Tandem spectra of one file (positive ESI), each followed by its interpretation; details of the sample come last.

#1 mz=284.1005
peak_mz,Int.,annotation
70.065,100,C4H8N+
284.101,66,C13H15N3NaO3+ (precursor)
86.096,29,C5H12N+ (C8H3N2NaO3 lost)
129.102,16,
72.081,14,C4H10N+
211.108,13,
84.081,13,C5H10N+
120.081,12,C8H10N+ (C5H5N2NaO3 lost)
155.082,11,C7H11N2O2+ (C6H4NNaO lost)
110.071,10,C5H8N3+ (C8H7NaO3 lost)
127.087,9,C6H11N2O+ (C7H4NNaO2 lost)
172.040,8,C10H6NO2+ (C3H9N2NaO lost)
154.047,6,C5H9NNaO3+ (C8H6N2 lost)
169.097,6,C8H13N2O2+ (C5H2NNaO lost)
116.071,6,C5H10NO2+ (C8H5N2NaO lost)
70.029,5,C3H4NO+
136.076,5,C8H10NO+ (C5H5N2NaO2 lost)
141.102,5,C7H13N2O+ (C6H2NNaO2 lost)
173.092,5,C7H13N2O3+ (C6H2NNa lost)
121.084,4,
85.028,4,
69.070,3,
ID: The ion is C13H15N3NaO3+. Another ion of the same compound would help confirm this. Estimated probability 0.97. RT = 1.2 min

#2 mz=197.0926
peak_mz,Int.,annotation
153.102,100,C8H13N2O+ (CO2 lost)
70.065,83,C4H8N+ (C5H5NO3 lost)
127.087,80,C6H11N2O+ (C3H2O2 lost)
125.071,64,C6H9N2O+ (C3H4O2 lost)
181.097,53,
120.081,26,C8H10N+ (CH3NO3 lost)
72.081,23,C4H10N+ (C5H3NO3 lost)
99.092,22,C5H11N2+ (C4H2O3 lost)
85.028,20,C4H5O2+ (C5H8N2O lost)
84.081,19,C5H10N+ (C4H3NO3 lost)
197.092,14,C9H13N2O3+ (precursor)
155.082,10,C7H11N2O2+ (C2H2O lost)
129.102,8,
82.065,8,C5H8N+ (C4H5NO3 lost)
97.076,8,C5H9N2+ (C4H4O3 lost)
147.113,8,
130.087,7,C6H12NO2+ (C3HNO lost)
127.039,7,C6H7O3+ (C3H6N2 lost)
86.096,7,
84.044,7,C4H6NO+ (C5H7NO2 lost)
145.050,7,
87.044,6,C4H7O2+ (C5H6N2O lost)
ID: Best ion formula, uncertain: C9H13N2O3+. May be an in-source fragment. Estimated probability 0.80. RT = 0.4 min

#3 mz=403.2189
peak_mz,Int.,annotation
86.096,100,C5H12N+
72.081,54,C4H10N+
70.065,50,C4H8N+
129.102,33,C6H13N2O+
84.081,23,C5H10N+
84.045,10,C4H6NO+
110.071,8,C5H8N3+
199.181,8,C11H23N2O+
143.118,8,C7H15N2O+
136.076,7,C8H10NO+
247.129,7,C10H19N2O5+ (C7H12N2O2 lost)
173.129,7,C8H17N2O2+
120.081,7,C8H10N+
87.100,6,
60.045,6,C2H6NO+
157.097,6,C7H13N2O2+
201.124,5,C9H17N2O3+
91.889,5,
187.108,5,C8H15N2O3+
74.060,5,C3H8NO+
132.102,5,C6H14NO2+
189.124,5,C8H17N2O3+
ID: Ion C17H31N4O7+, likely [M+H]+ of C17H30N4O7; structure open. Estimated probability 0.92. RT = 1.9 min

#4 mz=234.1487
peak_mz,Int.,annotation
120.081,100,C8H10N+ (C6H10O2 lost)
207.113,44,
72.081,34,C4H10N+ (C10H10O2 lost)
86.096,26,C5H12N+ (C9H8O2 lost)
162.091,21,C10H12NO+ (C4H8O lost)
70.065,19,C4H8N+ (C10H12O2 lost)
60.045,16,C2H6NO+ (C12H14O lost)
74.060,15,C3H8NO+ (C11H12O lost)
87.055,12,
73.084,11,
144.081,8,C10H10N+ (C4H10O2 lost)
189.103,7,
160.076,5,C10H10NO+ (C4H10O lost)
132.102,4,C6H14NO2+ (C8H6 lost)
193.931,4,
91.054,3,
74.088,3,
110.071,3,
217.098,3,
55.055,3,
187.087,3,
121.084,3,
ID: The ion is C14H20NO2+. Estimated probability 0.92. RT = 1.1 min

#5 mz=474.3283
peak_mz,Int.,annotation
129.102,100,C6H13N2O+
84.081,75,C5H10N+
86.096,49,C5H12N+
70.065,20,C4H8N+
197.165,18,C11H21N2O+
72.081,9,C4H10N+
474.329,9,C22H44N5O6+ (precursor)
101.107,8,C5H13N2+
199.181,7,C11H23N2O+
242.186,6,C12H24N3O2+
233.149,5,
130.106,5,
337.259,4,
84.045,4,
85.084,4,
355.270,4,
110.071,3,
327.276,3,
227.175,3,
274.140,3,
215.139,3,
224.176,3,
ID: Ion C22H44N5O6+, likely [M+H]+ of C22H43N5O6; structure open. Estimated probability 0.98. RT = 0.9 min

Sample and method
The study covers: Bacteroides vulgatus ATCC 8482, Bacteroides uniformis, Bacteroides salanitronis DSM 18170, Bacteroides massiliensis
Mass spectrometer: Q Exactive
Preparation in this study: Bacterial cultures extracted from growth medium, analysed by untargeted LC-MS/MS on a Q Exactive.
Strain: G000010185 | Finegoldia magna AO29
Time: 72 h
Treatment: no bile acids (control)
Material: bacterial culture
Study: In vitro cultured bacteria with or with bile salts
